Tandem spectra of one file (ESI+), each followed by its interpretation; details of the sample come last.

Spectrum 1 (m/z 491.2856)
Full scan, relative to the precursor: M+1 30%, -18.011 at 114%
- top [50-100%]: 70.0650 [C4H8N+]
- high [15-50%]: 136.0755 [C8H10NO+] / 229.1548 [C11H21N2O3+]
- mid [4-15%]: 72.0806 [C4H10N+] / 279.1333 [C14H19N2O4+]
- low [0-4%]: 86.0965 / 88.9176 / 90.9386 / 91.0540 / 119.0496 / 235.1441 / 459.3461
ID: C25H39N4O6+; most likely C25H38N4O6 as [M+H]+. No structure assigned. Likely class: Polypeptides. Estimated probability 0.99. tR 117 s. CE 50.
Candidates for C25H38N4O6 [M+H]+, with the chance of each: CC(C)CC(NC(=O)C(N)C(C)C)C(=O)N1CCCC1C(=O)NC(Cc1ccc(O)cc1)C(=O)O (in silico) 7% | CCC(C)C(NC(=O)C(N)C(C)C)C(=O)N1CCCC1C(=O)NC(Cc1ccc(O)cc1)C(=O)O (in silico) 5% | other 88%

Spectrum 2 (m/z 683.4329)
- top [50-100%]: 86.0963 [C5H12N+] / 183.1490 [C10H19N2O+]
- high [15-50%]: 199.1812 [C11H23N2O+] / 211.1441 [C11H19N2O2+]
- mid [4-15%]: 72.0809 [C4H10N+] / 84.0806 [C5H10N+] / 227.1756 [C12H23N2O2+] / 227.2304 / 245.1870 / 342.2376 [C17H32N3O4+] / 456.4956 / 528.3895 / 590.4116 [C28H56N5O8+ (C5H3NO lost)]
- low [0-4%]: 349.7445
ID: C33H59N6O9+; most likely C33H58N6O9 as [M+H]+. No structure assigned. Estimated probability 0.97. tR 119 s. CE 50.

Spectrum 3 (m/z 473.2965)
- top [50-100%]: 70.0650 [C4H8N+]
- high [15-50%]: 86.0964 [C5H12N+]
- mid [4-15%]: 120.0808 [C8H10N+] / 217.1336 [C13H17N2O+] / 229.1557
- low [0-4%]: 66.0072 / 66.9468 / 72.0808 / 84.0441 / 98.0600 / 215.1402 / 242.9468 / 243.1342 / 245.1285
ID: Ion formula C22H41N4O7+; adduct and structure open. Estimated probability 0.92. tR 120 s. CE 50.

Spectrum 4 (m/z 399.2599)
- top [50-100%]: 70.0651 [C4H8N+]
- high [15-50%]: 229.1554 [C11H21N2O3+]
- mid [4-15%]: 72.0808 [C4H10N+] / 86.0964 [C5H12N+] / 137.0598 [C8H9O2+]
- low [0-4%]: 58.0267 / 90.0449 / 122.0364 / 125.0111 / 136.1472 / 156.0798 / 170.0311 / 330.0570
ID: C19H35N4O5+; most likely C19H34N4O5 as [M+H]+. No structure assigned. Estimated probability 0.97. tR 121 s. CE 50.
Candidates for C19H34N4O5 [M+H]+, with the chance of each: CCC(C)C(NC(=O)C1CCCN1C(=O)C(NC(=O)C(C)N)C(C)C)C(=O)O 18% | CC(C)CC(NC(=O)C1CCCN1C(=O)C(NC(=O)C(C)N)C(C)C)C(=O)O (in silico) 4% | other 78%

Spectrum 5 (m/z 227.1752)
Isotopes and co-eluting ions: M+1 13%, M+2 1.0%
- top [50-100%]: 86.0963 [C5H12N+]
- mid [4-15%]: 69.0698 [C5H9+] / 70.0651 [C4H8N+]
ID: Ion formula C12H23N2O2+; adduct and structure open. Estimated probability 0.99. tR 124 s. CE 50.

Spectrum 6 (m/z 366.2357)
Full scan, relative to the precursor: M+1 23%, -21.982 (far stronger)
- top [50-100%]: 267.1678 [C12H24N2NaO3+ (C5H9NO lost)] / 366.2359 [C17H33N3NaO4+ (precursor)]
- high [15-50%]: 140.0681 [C5H11NNaO2+] / 154.0837 [C6H13NNaO2+] / 253.1518 [C11H22N2NaO3+]
- mid [4-15%]: 70.0652 [C4H8N+] / 86.0965 [C5H12N+] / 120.0805 [C8H10N+] / 137.0602 [C8H9O2+] / 164.0681 [C7H11NNaO2+] / 286.9369 / 293.7281
- low [0-4%]: 108.0785 [C5H11NNa+] / 138.0629 [C4H9N3NaO+]
ID: C17H33N3NaO4+; most likely C17H33N3O4 as [M+Na]+. No structure assigned. Estimated probability 0.99. tR 125 s. CE 50.

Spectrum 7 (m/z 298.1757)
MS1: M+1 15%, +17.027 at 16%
- top [50-100%]: 70.0650 [C4H8N+]
- high [15-50%]: 72.0806 [C4H10N+] / 86.0963 [C5H12N+] / 98.0963 [C6H12N+] / 167.1544 [C10H19N2+]
- mid [4-15%]: 69.0699 [C5H9+] / 84.0811 [C5H10N+]
- low [0-4%]: 64.0785 / 171.1491 / 195.1503
ID: Ion formula probably C14H24N3O4+. Estimated probability 0.86. tR 125 s. CE 50.

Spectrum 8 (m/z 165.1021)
- top [50-100%]: 165.1021 [C9H13N2O+ (precursor)]
- mid [4-15%]: 109.0757 [C6H9N2+ (C3H4O lost)] / 137.0708 [C7H9N2O+ (C2H4 lost)]
- low [0-4%]: 54.0337 [C3H4N+] / 69.0169 / 91.0538 [C7H7+ (C2H6N2O lost)] / 95.0489 [C6H7O+ (C3H6N2 lost)] / 119.0486 [C8H7O+ (CH6N2 lost)] / 120.0804 [C8H10N+ (CH3NO lost)] / 123.0440 / 132.0682 [C8H8N2+•] / 137.1071 [C8H13N2+ (CO lost)] / 147.0918 [C9H11N2+ (H2O lost)] / 150.0791 [C8H10N2O+•] / 162.1457
ID: C9H13N2O+; most likely C9H12N2O as [M+H]+. No structure assigned. Estimated probability 0.83. tR 125 s. CE 50.

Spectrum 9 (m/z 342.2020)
- top [50-100%]: 70.0650 [C4H8N+]
- high [15-50%]: 86.0963 [C5H12N+] / 183.1491 [C10H19N2O+]
- low [0-4%]: 211.1440 / 245.1853
ID: C16H28N3O5+; most likely C16H27N3O5 as [M+H]+. No structure assigned. Estimated probability 0.98. tR 126 s. CE 50.
Candidates for C16H27N3O5 [M+H]+, with the chance of each: CCC(C)C(NC(=O)C1CCCN1)C(=O)N1CC(O)CC1C(=O)O (in silico) 10% | other 90%

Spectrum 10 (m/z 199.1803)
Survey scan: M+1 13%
- top [50-100%]: 86.0964 [C5H12N+]
- mid [4-15%]: 69.0698 [C5H9+] / 72.0807 [C4H10N+]
- low [0-4%]: 55.0541 / 70.0650
ID: Ion formula C11H23N2O+; adduct and structure open. Estimated probability 1.00. tR 127 s. CE 50.

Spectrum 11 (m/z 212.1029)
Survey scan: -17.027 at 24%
- top [50-100%]: 70.0650 [C4H8N+] / 125.0708 [C6H9N2O+ (C3H5NO2 lost)]
- high [15-50%]: 71.0682 / 153.0662 [C7H9N2O2+ (C2H5NO lost)] / 195.0758 [C9H11N2O3+ (NH3 lost)]
- mid [4-15%]: 58.0652 [C3H8N+] / 86.0965 [C5H12N+]
- low [0-4%]: 72.0812 / 154.8705
ID: Ion formula C9H14N3O3+; adduct and structure open. Estimated probability 1.00. tR 129 s. CE 50.
Candidates for C9H13N3O3 [M+H]+, with the chance of each: NC(=O)CC1NC(=O)C2CCCN2C1=O (in silico) 13% | other 87%

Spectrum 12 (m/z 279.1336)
- top [50-100%]: 120.0807 [C8H10N+]
- mid [4-15%]: 86.0964 [C5H12N+] / 103.0542 [C8H7+]
- low [0-4%]: 93.0698 / 132.1021
ID: C14H19N2O4+; most likely C14H18N2O4 as [M+H]+. No structure assigned. Likely class: Carboxylic acids and derivatives. Estimated probability 0.98. tR 131 s. CE 50.
Candidates for C14H18N2O4 [M+H]+, with the chance of each: 2-(2-acetamidopropanoylamino)-3-phenylpropanoic acid, CC(=O)NC(C)C(=O)NC(Cc1ccccc1)C(=O)O 8% | NC(Cc1ccccc1)C(=O)N1CC(O)CC1C(=O)O 5% | 2-[[(2S)-2-acetamido-3-phenylpropanoyl]amino]propanoic acid, CC(=O)NC(Cc1ccccc1)C(=O)NC(C)C(=O)O 3% | other 84%

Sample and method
Sample origin: Escherichia coli
Acquired on: Thermo Orbitrap Exploris 240
Dose: 4x MIC
Material: culture supernatant
Time: 4 h
Strain: clinical isolate
Study: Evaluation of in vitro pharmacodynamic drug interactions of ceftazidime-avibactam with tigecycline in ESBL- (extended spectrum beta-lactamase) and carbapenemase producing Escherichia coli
